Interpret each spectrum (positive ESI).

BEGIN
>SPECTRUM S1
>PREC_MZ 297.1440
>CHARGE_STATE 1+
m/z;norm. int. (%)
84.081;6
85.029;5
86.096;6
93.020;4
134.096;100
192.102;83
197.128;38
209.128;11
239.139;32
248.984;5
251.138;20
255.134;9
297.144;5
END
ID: Likely formula C14H20N2O5 ([M+H]+, ion C14H21N2O5+). Class: Carboxylic acids and derivatives. Confidence 0.97. Eluted at 150 s.
Chance of each structure for C14H20N2O5 [M+H]+: CC(=O)NC(CCCCn1cccc1C(=O)CO)C(=O)O (in silico), p=0.11; CC(=O)NC(CCCCn1c(C=O)ccc1CO)C(=O)O (in silico), p=0.03; none of these, p=0.86

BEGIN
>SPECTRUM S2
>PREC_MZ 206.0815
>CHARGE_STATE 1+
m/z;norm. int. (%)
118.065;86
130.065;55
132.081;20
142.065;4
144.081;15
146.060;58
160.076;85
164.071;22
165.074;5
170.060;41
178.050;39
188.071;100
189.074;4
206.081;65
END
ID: Putatively Indolelactic acid (C11H11NO3, [M+H]+): O=C(O)C(O)Cc1c[nH]c2ccccc12. Eluted at 151 s.

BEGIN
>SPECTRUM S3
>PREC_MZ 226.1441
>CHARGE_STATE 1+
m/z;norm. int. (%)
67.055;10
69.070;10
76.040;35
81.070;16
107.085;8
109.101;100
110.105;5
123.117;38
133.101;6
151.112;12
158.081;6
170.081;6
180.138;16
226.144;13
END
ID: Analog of *N=CC(=O)O with * = one 8:1 acyl chain; mass difference +28.0313, +C2H4. That gives C12H19NO3 ([M+H]+). The scaffold is a hypothesis. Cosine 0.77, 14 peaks. Eluted at 152 s.

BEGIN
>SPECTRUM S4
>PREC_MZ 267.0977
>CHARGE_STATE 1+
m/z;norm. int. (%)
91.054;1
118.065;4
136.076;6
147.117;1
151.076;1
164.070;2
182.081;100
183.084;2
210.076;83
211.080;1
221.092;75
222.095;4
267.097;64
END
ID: Likely formula C12H14N2O5 ([M+H]+, ion C12H15N2O5+). Class: Carboxylic acids and derivatives. Confidence 0.93. Eluted at 152 s.
Chance of each structure for C12H14N2O5 [M+H]+: O=C(O)CCCc1ccc(C(=O)NCC(=O)O)nc1 (in silico), p=0.19; none of these, p=0.81

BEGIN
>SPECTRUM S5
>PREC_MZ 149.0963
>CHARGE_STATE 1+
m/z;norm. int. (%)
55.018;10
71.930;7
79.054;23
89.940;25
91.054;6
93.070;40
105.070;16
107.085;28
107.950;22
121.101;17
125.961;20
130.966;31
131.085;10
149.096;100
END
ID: Ion formula C10H13O+; adduct and structure open. Confidence 0.96. Eluted at 152 s.

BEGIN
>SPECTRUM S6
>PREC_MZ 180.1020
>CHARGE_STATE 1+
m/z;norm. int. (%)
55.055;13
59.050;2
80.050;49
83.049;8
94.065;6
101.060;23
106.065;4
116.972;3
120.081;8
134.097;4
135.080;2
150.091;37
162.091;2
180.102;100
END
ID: Ion formula C10H14NO2+; adduct and structure open. Confidence 1.00. Eluted at 154 s.
Chance of each structure for C10H14NO2 [M]+: carboxybutylpyridinium, O=C(O)CCCC[n+]1ccccc1, p=0.29; none of these, p=0.71

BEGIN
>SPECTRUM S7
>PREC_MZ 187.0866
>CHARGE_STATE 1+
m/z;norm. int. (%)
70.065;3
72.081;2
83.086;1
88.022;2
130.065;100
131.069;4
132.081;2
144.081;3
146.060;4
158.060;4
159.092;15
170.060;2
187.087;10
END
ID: Likely formula C11H10N2O ([M+H]+, ion C11H11N2O+). Confidence 0.77. Eluted at 156 s.
Chance of each structure for C11H10N2O [M+H]+: 1,2,3,9-tetrahydropyrido[3,4-b]indol-4-one, O=C1CNCc2[nH]c3ccccc3c21, p=0.16; C=NC(=O)Cc1c[nH]c2ccccc12 (in silico), p=0.11; Oxonoreleagnine, OC1=NCCc2c1[nH]c1ccccc21, p=0.07; 1,2,4,9-tetrahydropyrido[3,4-b]indol-3-one, O=C1Cc2c([nH]c3ccccc23)CN1, p=0.07; 2,3-dihydro-1H-pyrazino[1,2-a]indol-4-one, O=C1CNCc2cc3ccccc3n21, p=0.04; none of these, p=0.55

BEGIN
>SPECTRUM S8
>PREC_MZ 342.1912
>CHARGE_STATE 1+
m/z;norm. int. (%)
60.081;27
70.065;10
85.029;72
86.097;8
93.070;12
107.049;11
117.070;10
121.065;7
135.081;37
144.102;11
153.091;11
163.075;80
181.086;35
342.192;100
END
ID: CAR 10:3;O2, C17H27NO6, [M+H]+; acylcarnitine by its class-specific fragments. Eluted at 157 s.

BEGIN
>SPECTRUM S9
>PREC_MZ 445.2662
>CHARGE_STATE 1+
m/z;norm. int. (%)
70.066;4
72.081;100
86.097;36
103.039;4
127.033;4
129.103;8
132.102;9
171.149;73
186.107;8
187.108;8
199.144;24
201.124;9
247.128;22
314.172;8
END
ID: Likely formula C20H36N4O7 ([M+H]+, ion C20H37N4O7+). Confidence 0.98. Eluted at 160 s.
Chance of each structure for C20H36N4O7 [M+H]+: CCC(C)C(NC(=O)C(CC(=O)O)NC(=O)C(NC(=O)C(N)C(C)C)C(C)C)C(=O)O (in silico), p=0.09; CCC(C)C(NC(=O)C(NC(=O)C(N)C(C)C)C(C)C)C(=O)NC(CC(=O)O)C(=O)O, p=0.06; CC(C)CC(NC(=O)C(CC(=O)O)NC(=O)C(NC(=O)C(N)C(C)C)C(C)C)C(=O)O (in silico), p=0.05; none of these, p=0.80

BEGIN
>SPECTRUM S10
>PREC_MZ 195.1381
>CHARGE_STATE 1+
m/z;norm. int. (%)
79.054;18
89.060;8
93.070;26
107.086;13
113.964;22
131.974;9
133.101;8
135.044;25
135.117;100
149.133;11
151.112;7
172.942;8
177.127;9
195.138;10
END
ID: Ion formula C12H19O2+; adduct and structure open. Confidence 1.00. Eluted at 160 s.

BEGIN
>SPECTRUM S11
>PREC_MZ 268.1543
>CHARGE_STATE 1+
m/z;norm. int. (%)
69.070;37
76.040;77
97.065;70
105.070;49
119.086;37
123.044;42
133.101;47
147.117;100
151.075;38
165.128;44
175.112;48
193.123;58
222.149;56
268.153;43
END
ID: Ion formula C14H22NO4+; adduct and structure open. Class: Carboxylic acids and derivatives. Confidence 1.00. Eluted at 166 s.

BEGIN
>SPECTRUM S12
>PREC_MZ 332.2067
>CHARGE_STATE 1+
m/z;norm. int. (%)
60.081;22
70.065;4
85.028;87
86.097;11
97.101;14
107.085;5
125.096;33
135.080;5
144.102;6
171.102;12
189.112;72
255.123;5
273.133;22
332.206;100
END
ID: Fragments are those of a acylcarnitine. Mass fits CAR 9:1;O2, C16H29NO6, as [M+H]+. Only the carbons, unsaturation and extra oxygens of the chain are known. Eluted at 166 s.

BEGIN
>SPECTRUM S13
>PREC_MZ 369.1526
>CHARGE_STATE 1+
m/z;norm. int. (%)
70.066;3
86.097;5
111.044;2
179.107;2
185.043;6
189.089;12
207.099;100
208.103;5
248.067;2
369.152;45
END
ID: Likely formula C16H26O8 ([M+Na]+, ion C16H26NaO8+). Confidence 0.98. Eluted at 168 s.

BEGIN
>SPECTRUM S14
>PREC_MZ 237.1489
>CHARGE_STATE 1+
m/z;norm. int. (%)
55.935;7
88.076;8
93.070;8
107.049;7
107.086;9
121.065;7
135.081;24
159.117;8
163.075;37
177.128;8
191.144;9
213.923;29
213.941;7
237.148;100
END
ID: Ion formula C14H21O3+; adduct and structure open. Confidence 0.99. Eluted at 168 s.

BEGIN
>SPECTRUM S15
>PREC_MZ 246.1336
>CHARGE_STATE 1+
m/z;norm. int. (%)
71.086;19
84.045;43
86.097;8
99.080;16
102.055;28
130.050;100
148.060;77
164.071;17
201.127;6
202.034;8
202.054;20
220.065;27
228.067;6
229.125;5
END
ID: Likely formula C11H19NO5 ([M+H]+, ion C11H20NO5+). Confidence 0.96. Eluted at 169 s.
Chance of each structure for C11H19NO5 [M+H]+: Glu-C6:0, CCCCCC(=O)NC(CCC(=O)O)C(=O)O, p=0.30; 2-(3-methylpentanoylamino)pentanedioic acid, CCC(C)CC(=O)NC(CCC(=O)O)C(=O)O, p=0.04; none of these, p=0.66

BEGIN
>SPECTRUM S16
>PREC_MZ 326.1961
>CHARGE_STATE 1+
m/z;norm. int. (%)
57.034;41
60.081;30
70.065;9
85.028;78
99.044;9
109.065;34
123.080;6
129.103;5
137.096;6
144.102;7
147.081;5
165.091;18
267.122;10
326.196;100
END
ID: [M+H]+ of CAR 10:3;O, C17H27NO5 (rule-based lipid annotation). Only the carbons, unsaturation and extra oxygens of the chain are known. Eluted at 169 s.

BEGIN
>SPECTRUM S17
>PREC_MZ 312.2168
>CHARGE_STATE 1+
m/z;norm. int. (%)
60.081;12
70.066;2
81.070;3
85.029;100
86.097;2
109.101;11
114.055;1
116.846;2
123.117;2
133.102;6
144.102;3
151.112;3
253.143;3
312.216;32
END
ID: [M+H]+ of CAR 10:2, C17H29NO4 (rule-based lipid annotation). Double-bond position and branching are not determined. Eluted at 169 s.

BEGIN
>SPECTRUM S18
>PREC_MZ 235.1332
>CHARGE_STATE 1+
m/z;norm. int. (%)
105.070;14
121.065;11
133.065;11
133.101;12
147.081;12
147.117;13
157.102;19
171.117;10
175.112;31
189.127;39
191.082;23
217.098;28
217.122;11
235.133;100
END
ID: Ion formula C14H19O3+; adduct and structure open. Confidence 1.00. Eluted at 170 s.

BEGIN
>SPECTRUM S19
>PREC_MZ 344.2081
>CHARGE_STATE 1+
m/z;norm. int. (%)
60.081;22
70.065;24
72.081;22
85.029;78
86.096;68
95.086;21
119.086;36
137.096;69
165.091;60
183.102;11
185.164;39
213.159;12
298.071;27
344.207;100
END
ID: Level 3: CAR 10:2;O2 | C17H29NO6 | [M+H]+. The places of the oxygens and of any double bond are not determined. Eluted at 172 s.

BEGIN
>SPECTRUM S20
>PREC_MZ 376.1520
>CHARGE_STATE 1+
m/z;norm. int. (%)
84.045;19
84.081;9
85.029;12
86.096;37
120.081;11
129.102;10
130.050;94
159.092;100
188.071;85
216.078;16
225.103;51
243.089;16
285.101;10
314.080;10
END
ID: Likely formula C18H21N3O6 ([M+H]+, ion C18H22N3O6+). Confidence 0.95. Eluted at 172 s.
Chance of each structure for C18H21N3O6 [M+H]+: CC(=O)NC(CCC(=O)NC(Cc1c[nH]c2ccccc12)C(=O)O)C(=O)O (in silico), p=0.22; none of these, p=0.78

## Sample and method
Organism or sample type: Mus musculus
Acquired on: Q Exactive
Sample: method: C18 reverse phase, positive ESI, Q Exactive; extract: methanol-water (1:1); sex: female; material: kidney
Dataset: ABX 3D Mouse Plates 17-21
Tags: Antibiotics, mouse models
